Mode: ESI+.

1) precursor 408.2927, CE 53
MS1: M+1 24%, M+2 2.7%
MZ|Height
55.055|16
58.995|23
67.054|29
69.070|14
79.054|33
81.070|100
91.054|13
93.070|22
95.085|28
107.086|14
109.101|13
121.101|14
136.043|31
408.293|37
Likely formula C24H41NO2S ([M+H]+, ion C24H42NO2S+). Eluted at 2.1 min.
Possible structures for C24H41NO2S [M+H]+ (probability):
- COC(=O)C(N)CSCC=C(C)CCC=C(C)CCC=C(C)CCC=C(C)C 0.35
- COC(=O)C(CS)NCC=C(C)CCC=C(C)CCC=C(C)CCC=C(C)C 0.04
- COC(=O)C(N)CSC(C=C(C)CCC=C(C)C)CC=C(C)CCC=C(C)C 0.03
- something else 0.58
Peaks:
- 408.293 C24H42NO2S+ (precursor)
- 136.043 C4H10NO2S+
- 121.101 C9H13+
- 109.101 C8H13+
- 107.086 C8H11+
- 95.085 C7H11+
- 93.070 C7H9+
- 91.054 C7H7+
- 81.070 C6H9+
- 79.054 C6H7+
- 69.070 C5H9+
- 67.054 C5H7+
- 58.995 C2H3S+
- 55.055 C4H7+

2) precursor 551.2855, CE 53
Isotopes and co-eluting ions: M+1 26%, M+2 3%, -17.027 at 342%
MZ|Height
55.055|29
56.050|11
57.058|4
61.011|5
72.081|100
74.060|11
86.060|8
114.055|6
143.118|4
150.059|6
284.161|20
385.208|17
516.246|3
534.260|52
Likely formula C22H39N5O8S ([M+NH4]+, ion C22H43N6O8S+). Class: Carboxylic acids and derivatives. Eluted at 2.1 min.
Possible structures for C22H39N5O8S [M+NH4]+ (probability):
- CSCCC(NC(=O)C(NC(=O)C(NC(=O)C(C)NC(=O)C(C)NC(C)=O)C(C)C)C(C)O)C(=O)O (in silico) 0.12
- something else 0.88
Peaks:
- 534.260 C22H40N5O8S+ (NH3 lost)
- 385.208 C17H29N4O6+ (C5H14N2O2S lost)
- 284.161 C13H22N3O4+
- 150.059 C5H12NO2S+
- 143.118 C7H15N2O+
- 114.055 C5H8NO2+
- 86.060 C4H8NO+
- 74.060 C3H8NO+
- 72.081 C4H10N+
- 61.011 C2H5S+
- 56.050 C3H6N+
- 55.055 C4H7+

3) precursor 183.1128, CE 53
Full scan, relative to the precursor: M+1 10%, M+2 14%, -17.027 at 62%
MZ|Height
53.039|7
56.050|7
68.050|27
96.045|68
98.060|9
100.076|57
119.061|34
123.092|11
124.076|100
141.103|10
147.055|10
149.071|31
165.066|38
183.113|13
Ion formula C9H15N2O2+; adduct and structure open. Eluted at 2.1 min.
Possible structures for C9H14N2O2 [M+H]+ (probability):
- CC(=O)NCCCN1CC=CC1=O (in silico) 0.08
- CC#CC(=O)NCCCNC(C)=O (in silico) 0.03
- something else 0.89
Peaks:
- 183.113 C9H15N2O2+ (precursor)
- 149.071 C8H9N2O+ (CH6O lost)
- 141.103 C7H13N2O+ (C2H2O lost)
- 124.076 C7H10NO+ (C2H5NO lost)
- 123.092 C7H11N2+ (C2H4O2 lost)
- 119.061 C7H7N2+ (C2H8O2 lost)
- 100.076 C5H10NO+ (C4H5NO lost)
- 98.060 C5H8NO+ (C4H7NO lost)
- 96.045 C5H6NO+ (C4H9NO lost)
- 68.050 C4H6N+ (C5H9NO2 lost)
- 56.050 C3H6N+ (C6H9NO2 lost)
- 53.039 C4H5+ (C5H10N2O2 lost)

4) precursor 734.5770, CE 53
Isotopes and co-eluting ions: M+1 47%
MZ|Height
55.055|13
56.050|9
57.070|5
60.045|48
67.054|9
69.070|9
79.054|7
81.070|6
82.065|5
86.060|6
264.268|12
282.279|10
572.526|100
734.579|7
Likely formula C40H79NO10 ([M+H]+, ion C40H80NO10+). Eluted at 2.2 min.
Peaks:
- 734.579 C40H80NO10+ (precursor)
- 572.526 C34H70NO5+ (C6H10O5 lost)
- 282.279 C18H36NO+
- 264.268 C18H34N+
- 86.060 C4H8NO+
- 82.065 C5H8N+
- 81.070 C6H9+
- 79.054 C6H7+
- 69.070 C5H9+
- 67.054 C5H7+
- 60.045 C2H6NO+
- 57.070 C4H9+
- 56.050 C3H6N+
- 55.055 C4H7+

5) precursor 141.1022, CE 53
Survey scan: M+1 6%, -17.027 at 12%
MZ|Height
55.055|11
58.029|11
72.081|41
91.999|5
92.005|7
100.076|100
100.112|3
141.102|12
Ion formula C7H13N2O+; adduct and structure open. Eluted at 2.3 min.
Peaks:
- 141.102 C7H13N2O+ (precursor)
- 100.076 C5H10NO+ (C2H3N lost)
- 72.081 C4H10N+ (C3H3NO lost)
- 58.029 C2H4NO+ (C5H9N lost)
- 55.055 C4H7+ (C3H6N2O lost)

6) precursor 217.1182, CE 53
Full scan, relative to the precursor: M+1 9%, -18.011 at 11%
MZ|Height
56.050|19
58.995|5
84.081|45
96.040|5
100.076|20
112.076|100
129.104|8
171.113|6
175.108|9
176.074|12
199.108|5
Likely formula C9H16N2O4 ([M+H]+, ion C9H17N2O4+). Eluted at 2.3 min.
Possible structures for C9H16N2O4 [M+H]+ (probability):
- 2-acetamido-6-formamidohexanoic acid, CC(=O)NC(CCCCNC=O)C(=O)O (in silico) 0.15
- 2,5-Bis(acetylamino)pentanoic acid, CC(=O)NCCCC(NC(C)=O)C(=O)O 0.03
- 6-acetamido-2-formamidohexanoic acid, CC(=O)NCCCCC(NC=O)C(=O)O 0.03
- something else 0.79
Peaks:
- 199.108 C9H15N2O3+ (H2O lost)
- 175.108 C7H15N2O3+ (C2H2O lost)
- 171.113 C8H15N2O2+ (CH2O2 lost)
- 112.076 C6H10NO+ (C3H7NO3 lost)
- 100.076 C5H10NO+ (C4H7NO3 lost)
- 84.081 C5H10N+ (C4H7NO4 lost)
- 56.050 C3H6N+ (C6H11NO4 lost)

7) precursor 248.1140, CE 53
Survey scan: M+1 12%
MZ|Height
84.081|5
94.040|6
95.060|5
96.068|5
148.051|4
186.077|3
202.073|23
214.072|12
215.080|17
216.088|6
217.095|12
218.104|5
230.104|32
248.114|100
Best ion formula, uncertain: C11H14N5O2+. Eluted at 2.4 min.
Possible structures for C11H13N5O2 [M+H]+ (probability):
- CC(CO)c1cn2c3nc[nH]c3c(=O)n(C)c2n1 (in silico) 0.15
- something else 0.85
Peaks:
- 248.114 C11H14N5O2+ (precursor)
- 230.104 C11H12N5O+ (H2O lost)
- 218.104 C10H12N5O+ (CH2O lost)
- 217.095 C10H11N5O+•
- 216.088 C10H10N5O+ (CH4O lost)
- 215.080 C10H9N5O+•
- 214.072 C10H8N5O+ (CH6O lost)
- 202.073 C9H8N5O+ (C2H6O lost)
- 186.077 C9H8N5+ (C2H6O2 lost)
- 148.051 C7H6N3O+ (C4H8N2O lost)
- 95.060 C5H7N2+ (C6H7N3O2 lost)
- 94.040 C4H4N3+ (C7H10N2O2 lost)
- 84.081 C5H10N+ (C6H4N4O2 lost)

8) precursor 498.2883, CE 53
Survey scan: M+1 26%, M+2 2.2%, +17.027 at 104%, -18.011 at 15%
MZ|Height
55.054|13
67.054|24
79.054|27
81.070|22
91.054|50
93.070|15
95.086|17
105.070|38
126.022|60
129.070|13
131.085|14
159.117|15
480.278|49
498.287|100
Ion formula C26H44NO6S+; adduct and structure open. Class: Steroids and steroid derivatives. Eluted at 2.4 min.
Peaks:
- 498.287 C26H44NO6S+ (precursor)
- 480.278 C26H42NO5S+ (H2O lost)
- 159.117 C12H15+
- 131.085 C10H11+
- 129.070 C10H9+
- 126.022 C2H8NO3S+
- 105.070 C8H9+
- 95.086 C7H11+
- 93.070 C7H9+
- 91.054 C7H7+
- 81.070 C6H9+
- 79.054 C6H7+
- 67.054 C5H7+
- 55.054 C4H7+

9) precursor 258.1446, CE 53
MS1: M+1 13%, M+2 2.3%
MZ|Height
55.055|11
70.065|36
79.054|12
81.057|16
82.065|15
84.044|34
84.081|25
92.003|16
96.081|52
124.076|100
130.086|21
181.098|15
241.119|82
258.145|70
Best ion formula, uncertain: C11H20N3O4+. Eluted at 2.4 min.
Peaks:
- 258.145 C11H20N3O4+ (precursor)
- 241.119 C11H17N2O4+ (NH3 lost)
- 181.098 C9H13N2O2+ (C2H7NO2 lost)
- 130.086 C6H12NO2+ (C5H8N2O2 lost)
- 124.076 C7H10NO+ (C4H10N2O3 lost)
- 96.081 C6H10N+ (C5H10N2O4 lost)
- 84.081 C5H10N+ (C6H10N2O4 lost)
- 84.044 C4H6NO+ (C7H14N2O3 lost)
- 82.065 C5H8N+ (C6H12N2O4 lost)
- 79.054 C6H7+ (C5H13N3O4 lost)
- 70.065 C4H8N+ (C7H12N2O4 lost)
- 55.055 C4H7+

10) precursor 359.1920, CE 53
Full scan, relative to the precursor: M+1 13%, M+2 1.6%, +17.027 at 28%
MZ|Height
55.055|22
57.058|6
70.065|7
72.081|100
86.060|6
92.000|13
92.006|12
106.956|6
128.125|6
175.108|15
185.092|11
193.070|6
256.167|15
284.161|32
Likely formula C15H26N4O6 ([M+H]+, ion C15H27N4O6+). Eluted at 2.5 min.
Possible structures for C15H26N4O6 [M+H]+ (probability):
- CC(=O)NC(C)C(=O)NC(C)C(=O)NC(C(=O)NCC(=O)O)C(C)C (in silico) 0.20
- something else 0.80
Peaks:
- 284.161 C13H22N3O4+ (C2H5NO2 lost)
- 256.167 C12H22N3O3+ (C3H5NO3 lost)
- 185.092 C8H13N2O3+ (C7H14N2O3 lost)
- 175.108 C7H15N2O3+ (C8H12N2O3 lost)
- 92.000 C4N2O+•
- 86.060 C4H8NO+
- 72.081 C4H10N+
- 70.065 C4H8N+
- 55.055 C4H7+

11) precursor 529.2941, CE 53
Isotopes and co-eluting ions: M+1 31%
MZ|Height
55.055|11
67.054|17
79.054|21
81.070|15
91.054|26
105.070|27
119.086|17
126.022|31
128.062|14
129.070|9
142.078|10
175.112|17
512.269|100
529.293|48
Best formula C26H41NO7S as [M+NH4]+; not identified further. Eluted at 2.5 min.
Peaks:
- 529.293 C26H45N2O7S+ (precursor)
- 512.269 C26H42NO7S+ (NH3 lost)
- 175.112 C12H15O+
- 142.078 C11H10+•
- 129.070 C10H9+
- 128.062 C10H8+•
- 126.022 C2H8NO3S+
- 119.086 C9H11+
- 105.070 C8H9+
- 91.054 C7H7+
- 81.070 C6H9+
- 79.054 C6H7+
- 67.054 C5H7+
- 55.055 C4H7+

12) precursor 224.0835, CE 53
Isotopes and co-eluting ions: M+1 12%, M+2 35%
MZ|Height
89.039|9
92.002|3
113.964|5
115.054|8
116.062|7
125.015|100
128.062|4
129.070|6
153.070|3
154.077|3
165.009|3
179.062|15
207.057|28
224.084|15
C12H14ClNO, [M+H]+: Norketamine or an isomer (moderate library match). NC1(c2ccccc2Cl)CCCCC1=O. Eluted at 2.6 min.
Peaks:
- 224.084 C12H15ClNO+ (precursor)
- 207.057 C12H12ClO+ (NH3 lost)
- 179.062 C11H12Cl+ (CH3NO lost)
- 129.070 C10H9+ (C2H6ClNO lost)
- 125.015 C7H6Cl+ (C5H9NO lost)
- 115.054 C9H7+ (C3H8ClNO lost)

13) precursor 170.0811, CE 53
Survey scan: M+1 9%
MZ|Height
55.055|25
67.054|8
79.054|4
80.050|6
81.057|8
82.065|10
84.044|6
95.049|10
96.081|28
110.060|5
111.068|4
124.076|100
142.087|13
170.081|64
Ion formula C8H12NO3+; adduct and structure open. Eluted at 2.6 min.
Peaks:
- 170.081 C8H12NO3+ (precursor)
- 142.087 C7H12NO2+ (CO lost)
- 124.076 C7H10NO+ (CH2O2 lost)
- 110.060 C6H8NO+ (C2H4O2 lost)
- 96.081 C6H10N+ (C2H2O3 lost)
- 95.049 C6H7O+ (C2H5NO2 lost)
- 84.044 C4H6NO+ (C4H6O2 lost)
- 82.065 C5H8N+ (C3H4O3 lost)
- 80.050 C5H6N+ (C3H6O3 lost)
- 67.054 C5H7+ (C3H5NO3 lost)
- 55.055 C4H7+ (C4H5NO3 lost)

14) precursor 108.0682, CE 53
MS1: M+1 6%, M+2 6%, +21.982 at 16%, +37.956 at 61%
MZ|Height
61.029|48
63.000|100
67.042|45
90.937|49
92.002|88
Not annotated. Eluted at 2.6 min.

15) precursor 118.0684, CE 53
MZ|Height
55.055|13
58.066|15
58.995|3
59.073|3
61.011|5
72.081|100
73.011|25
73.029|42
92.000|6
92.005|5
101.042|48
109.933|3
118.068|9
Likely formula C5H11NS ([M+H]+, ion C5H12NS+). Eluted at 2.6 min.
Peaks:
- 118.068 C5H12NS+ (precursor)
- 101.042 C5H9S+ (NH3 lost)
- 73.011 C3H5S+ (C2H7N lost)
- 72.081 C4H10N+ (CH2S lost)
- 61.011 C2H5S+ (C3H7N lost)
- 58.066 C3H8N+ (C2H4S lost)
- 55.055 C4H7+ (CH5NS lost)

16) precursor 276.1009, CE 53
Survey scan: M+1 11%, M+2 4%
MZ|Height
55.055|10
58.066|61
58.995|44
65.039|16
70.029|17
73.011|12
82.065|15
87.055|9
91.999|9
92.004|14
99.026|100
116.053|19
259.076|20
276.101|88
Likely formula C10H17N3O4S ([M+H]+, ion C10H18N3O4S+). Eluted at 2.6 min.
Possible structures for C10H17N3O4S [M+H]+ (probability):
- CC1(C)NC(C(=O)NC(CC(N)=O)C(=O)O)CS1 (in silico) 0.17
- something else 0.83
Peaks:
- 276.101 C10H18N3O4S+ (precursor)
- 259.076 C10H15N2O4S+ (NH3 lost)
- 116.053 C5H10NS+ (C5H8N2O4 lost)
- 99.026 C5H7S+ (C5H11N3O4 lost)
- 87.055 C3H7N2O+ (C7H11NO3S lost)
- 82.065 C5H8N+ (C5H10N2O4S lost)
- 73.011 C3H5S+
- 70.029 C3H4NO+
- 65.039 C5H5+
- 58.995 C2H3S+
- 58.066 C3H8N+
- 55.055 C4H7+

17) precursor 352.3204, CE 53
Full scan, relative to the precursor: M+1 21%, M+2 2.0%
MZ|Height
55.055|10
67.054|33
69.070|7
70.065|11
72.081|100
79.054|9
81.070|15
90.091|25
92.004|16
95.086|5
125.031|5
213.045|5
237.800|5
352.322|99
Ion formula C22H42NO2+; adduct and structure open. Class: Fatty Acyls. May be an in-source fragment. Eluted at 2.6 min.
Peaks:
- 352.322 C22H42NO2+ (precursor)
- 95.086 C7H11+
- 90.091 C4H12NO+
- 81.070 C6H9+
- 79.054 C6H7+
- 72.081 C4H10N+
- 70.065 C4H8N+
- 69.070 C5H9+
- 67.054 C5H7+
- 55.055 C4H7+

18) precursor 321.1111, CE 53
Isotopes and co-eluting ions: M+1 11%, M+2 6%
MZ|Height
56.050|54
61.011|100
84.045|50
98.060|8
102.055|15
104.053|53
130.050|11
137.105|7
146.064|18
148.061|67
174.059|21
Likely formula C12H20N2O6S ([M+H]+, ion C12H21N2O6S+). Eluted at 2.6 min.
Possible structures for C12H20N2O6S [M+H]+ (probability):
- CSCCC(NC(C)=O)C(=O)NC(CCC(=O)O)C(=O)O (in silico) 0.23
- something else 0.77
Peaks:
- 174.059 C7H12NO2S+ (C5H9NO4 lost)
- 148.061 C5H10NO4+ (C7H11NO2S lost)
- 146.064 C6H12NOS+ (C6H9NO5 lost)
- 130.050 C5H8NO3+ (C7H13NO3S lost)
- 104.053 C4H10NS+
- 102.055 C4H8NO2+
- 98.060 C5H8NO+
- 84.045 C4H6NO+
- 61.011 C2H5S+
- 56.050 C3H6N+

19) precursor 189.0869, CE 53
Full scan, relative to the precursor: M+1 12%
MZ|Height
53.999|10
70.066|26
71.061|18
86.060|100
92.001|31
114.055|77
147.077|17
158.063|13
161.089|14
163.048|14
Likely formula C7H12N2O4 ([M+H]+, ion C7H13N2O4+). Eluted at 2.6 min.
Possible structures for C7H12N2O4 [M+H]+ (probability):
- 2-[[(2R)-2-acetamidopropanoyl]amino]acetic acid, CC(=O)NC(C)C(=O)NCC(=O)O 0.16
- something else 0.84
Peaks:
- 147.077 C5H11N2O3+ (C2H2O lost)
- 114.055 C5H8NO2+ (C2H5NO2 lost)
- 92.001 C4N2O+•
- 86.060 C4H8NO+ (C3H5NO3 lost)
- 71.061 C3H7N2+ (C4H6O4 lost)
- 70.066 C4H8N+ (C3H5NO4 lost)

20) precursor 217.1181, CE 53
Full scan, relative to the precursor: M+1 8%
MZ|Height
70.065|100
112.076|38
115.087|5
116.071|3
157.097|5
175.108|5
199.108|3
C9H16N2O4, seen as [M+H]+. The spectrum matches 2,5-Bis(acetylamino)pentanoic acid, CC(=O)NCCCC(NC(C)=O)C(=O)O (MSI level 2). Eluted at 2.8 min.
Peaks:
- 199.108 C9H15N2O3+ (H2O lost)
- 175.108 C7H15N2O3+ (C2H2O lost)
- 157.097 C7H13N2O2+ (C2H4O2 lost)
- 116.071 C5H10NO2+ (C4H7NO2 lost)
- 115.087 C5H11N2O+ (C4H6O3 lost)
- 112.076 C6H10NO+ (C3H7NO3 lost)
- 70.065 C4H8N+ (C5H9NO4 lost)

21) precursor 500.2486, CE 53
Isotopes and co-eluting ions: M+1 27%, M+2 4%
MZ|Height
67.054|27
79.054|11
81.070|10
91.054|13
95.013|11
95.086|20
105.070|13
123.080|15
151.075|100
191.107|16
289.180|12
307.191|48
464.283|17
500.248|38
Likely formula C24H34O10 ([M+NH4]+, ion C24H38NO10+). Eluted at 2.9 min.
Peaks:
- 500.248 C24H38NO10+ (precursor)
- 307.191 C18H27O4+ (C6H11NO6 lost)
- 289.180 C18H25O3+
- 191.107 C12H15O2+
- 151.075 C9H11O2+
- 123.080 C8H11O+
- 105.070 C8H9+
- 95.086 C7H11+
- 95.013 C5H3O2+
- 91.054 C7H7+
- 81.070 C6H9+
- 79.054 C6H7+
- 67.054 C5H7+

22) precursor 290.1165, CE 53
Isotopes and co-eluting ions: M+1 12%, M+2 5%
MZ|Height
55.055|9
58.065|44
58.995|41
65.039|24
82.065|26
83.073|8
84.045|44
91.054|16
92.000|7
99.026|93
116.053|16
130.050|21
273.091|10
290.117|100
Formula C11H19N3O4S ([M+H]+), rings plus double bonds: 4. No structure assigned. Eluted at 2.9 min.
Peaks:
- 290.117 C11H20N3O4S+ (precursor)
- 273.091 C11H17N2O4S+ (NH3 lost)
- 130.050 C5H8NO3+ (C6H12N2OS lost)
- 116.053 C5H10NS+ (C6H10N2O4 lost)
- 99.026 C5H7S+ (C6H13N3O4 lost)
- 91.054 C7H7+ (C4H13N3O4S lost)
- 84.045 C4H6NO+
- 82.065 C5H8N+
- 65.039 C5H5+
- 58.995 C2H3S+
- 58.065 C3H8N+
- 55.055 C4H7+

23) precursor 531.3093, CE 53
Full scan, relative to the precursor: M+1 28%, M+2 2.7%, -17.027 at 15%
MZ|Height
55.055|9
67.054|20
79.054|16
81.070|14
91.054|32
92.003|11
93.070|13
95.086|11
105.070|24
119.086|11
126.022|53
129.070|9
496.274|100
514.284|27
Best ion formula, uncertain: C26H47N2O7S+. Another ion of the same compound would help confirm this. Eluted at 2.9 min.
Peaks:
- 514.284 C26H44NO7S+ (NH3 lost)
- 496.274 C26H42NO6S+ (H2O + NH3 lost)
- 129.070 C10H9+
- 126.022 C2H8NO3S+
- 119.086 C9H11+
- 105.070 C8H9+
- 95.086 C7H11+
- 93.070 C7H9+
- 91.054 C7H7+
- 81.070 C6H9+
- 79.054 C6H7+
- 67.054 C5H7+
- 55.055 C4H7+

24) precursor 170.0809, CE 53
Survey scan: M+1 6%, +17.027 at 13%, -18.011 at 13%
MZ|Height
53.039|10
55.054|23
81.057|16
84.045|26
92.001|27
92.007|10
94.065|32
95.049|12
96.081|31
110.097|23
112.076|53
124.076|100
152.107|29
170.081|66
Best ion formula, uncertain: C8H12NO3+. Eluted at 3.0 min.
Peaks:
- 170.081 C8H12NO3+ (precursor)
- 124.076 C7H10NO+ (CH2O2 lost)
- 112.076 C6H10NO+ (C2H2O2 lost)
- 96.081 C6H10N+ (C2H2O3 lost)
- 95.049 C6H7O+ (C2H5NO2 lost)
- 94.065 C6H8N+ (C2H4O3 lost)
- 84.045 C4H6NO+ (C4H6O2 lost)
- 55.054 C4H7+ (C4H5NO3 lost)
- 53.039 C4H5+ (C4H7NO3 lost)

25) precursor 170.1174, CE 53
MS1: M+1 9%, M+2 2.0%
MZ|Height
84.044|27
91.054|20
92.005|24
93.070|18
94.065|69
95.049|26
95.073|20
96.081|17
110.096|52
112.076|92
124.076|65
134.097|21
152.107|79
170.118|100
Ion formula C9H16NO2+; adduct and structure open. Eluted at 3.0 min.
Peaks:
- 170.118 C9H16NO2+ (precursor)
- 152.107 C9H14NO+ (H2O lost)
- 134.097 C9H12N+ (2 H2O lost)
- 124.076 C7H10NO+ (C2H6O lost)
- 112.076 C6H10NO+ (C3H6O lost)
- 110.096 C7H12N+ (C2H4O2 lost)
- 96.081 C6H10N+ (C3H6O2 lost)
- 95.049 C6H7O+ (C3H9NO lost)
- 94.065 C6H8N+ (C3H8O2 lost)
- 93.070 C7H9+ (C2H7NO2 lost)
- 91.054 C7H7+ (C2H9NO2 lost)
- 84.044 C4H6NO+ (C5H10O lost)

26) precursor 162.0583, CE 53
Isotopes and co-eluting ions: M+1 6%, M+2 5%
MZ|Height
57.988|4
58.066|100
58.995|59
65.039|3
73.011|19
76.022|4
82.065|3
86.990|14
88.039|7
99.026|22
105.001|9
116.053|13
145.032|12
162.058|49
Ion formula C6H12NO2S+; adduct and structure open. Eluted at 3.1 min.
Peaks:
- 162.058 C6H12NO2S+ (precursor)
- 145.032 C6H9O2S+ (NH3 lost)
- 116.053 C5H10NS+ (CH2O2 lost)
- 105.001 C3H5O2S+ (C3H7N lost)
- 99.026 C5H7S+ (CH5NO2 lost)
- 88.039 C3H6NO2+ (C3H6S lost)
- 86.990 C3H3OS+ (C3H9NO lost)
- 73.011 C3H5S+ (C3H7NO2 lost)
- 58.995 C2H3S+ (C4H9NO2 lost)
- 58.066 C3H8N+ (C3H4O2S lost)

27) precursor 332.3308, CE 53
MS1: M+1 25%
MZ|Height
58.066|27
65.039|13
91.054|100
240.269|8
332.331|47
Ion formula C23H42N+; adduct and structure open. Eluted at 3.1 min.
Peaks:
- 332.331 C23H42N+ (precursor)
- 240.269 C16H34N+ (C7H8 lost)
- 91.054 C7H7+
- 65.039 C5H5+
- 58.066 C3H8N+

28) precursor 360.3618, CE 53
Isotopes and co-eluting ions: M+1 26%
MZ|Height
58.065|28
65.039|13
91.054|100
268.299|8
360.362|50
[M]+ of C25H46N: Cetalkonium, CCCCCCCCCCCCCCCC[N+](C)(C)Cc1ccccc1, or an isomer much like it. Eluted at 3.1 min.
Possible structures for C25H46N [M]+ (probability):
- Cetalkonium, CCCCCCCCCCCCCCCC[N+](C)(C)Cc1ccccc1 0.96
- something else 0.04
Peaks:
- 360.362 C25H46N+ (precursor)
- 268.299 C18H38N+ (C7H8 lost)
- 91.054 C7H7+
- 65.039 C5H5+
- 58.065 C3H8N+

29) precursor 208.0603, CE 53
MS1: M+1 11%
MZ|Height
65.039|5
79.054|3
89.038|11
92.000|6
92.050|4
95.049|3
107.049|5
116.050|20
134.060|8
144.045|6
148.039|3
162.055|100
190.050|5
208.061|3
Likely formula C10H9NO4 ([M+H]+, ion C10H10NO4+). Class: Indoles and derivatives. Eluted at 3.1 min.
Possible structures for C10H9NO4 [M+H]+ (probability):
- 2-(7-hydroxy-2-oxo-1,3-dihydroindol-3-yl)acetic acid, O=C(O)CC1C(=O)Nc2c(O)cccc21 0.14
- 2-(6-hydroxy-2-oxo-1,3-dihydroindol-3-yl)acetic acid, O=C(O)CC1C(=O)Nc2cc(O)ccc21 0.05
- 2-(5-hydroxy-2-oxo-1,3-dihydroindol-3-yl)acetic acid, O=C(O)CC1C(=O)Nc2ccc(O)cc21 (in silico) 0.03
- something else 0.78
Peaks:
- 208.061 C10H10NO4+ (precursor)
- 190.050 C10H8NO3+ (H2O lost)
- 162.055 C9H8NO2+ (CH2O2 lost)
- 144.045 C9H6NO+ (CH2O2 + H2O lost)
- 134.060 C8H8NO+ (C2H2O3 lost)
- 116.050 C8H6N+ (C2H4O4 lost)
- 107.049 C7H7O+ (C3H3NO3 lost)
- 89.038 C7H5+ (C3H5NO4 lost)
- 65.039 C5H5+ (C5H5NO4 lost)

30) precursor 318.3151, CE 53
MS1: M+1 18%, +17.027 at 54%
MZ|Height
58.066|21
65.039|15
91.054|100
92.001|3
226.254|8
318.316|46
Ion formula C22H40N+; adduct and structure open. Class: Benzene and substituted derivatives. Eluted at 3.1 min.
Peaks:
- 318.316 C22H40N+ (precursor)
- 226.254 C15H32N+ (C7H8 lost)
- 91.054 C7H7+
- 65.039 C5H5+
- 58.066 C3H8N+

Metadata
Source: Mus musculus
Mass spectrometer: Thermo Q Exactive Orbitrap
Preparation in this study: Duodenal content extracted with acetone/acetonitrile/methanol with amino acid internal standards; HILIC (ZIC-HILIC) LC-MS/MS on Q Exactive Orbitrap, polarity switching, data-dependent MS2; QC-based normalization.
Time: 4 h after injection
Material: duodenum intestinal content
Treatment: intracerebroventricular leptin
Dose: 3 µg per mouse
Sample: sample source: Intestinal content
Title: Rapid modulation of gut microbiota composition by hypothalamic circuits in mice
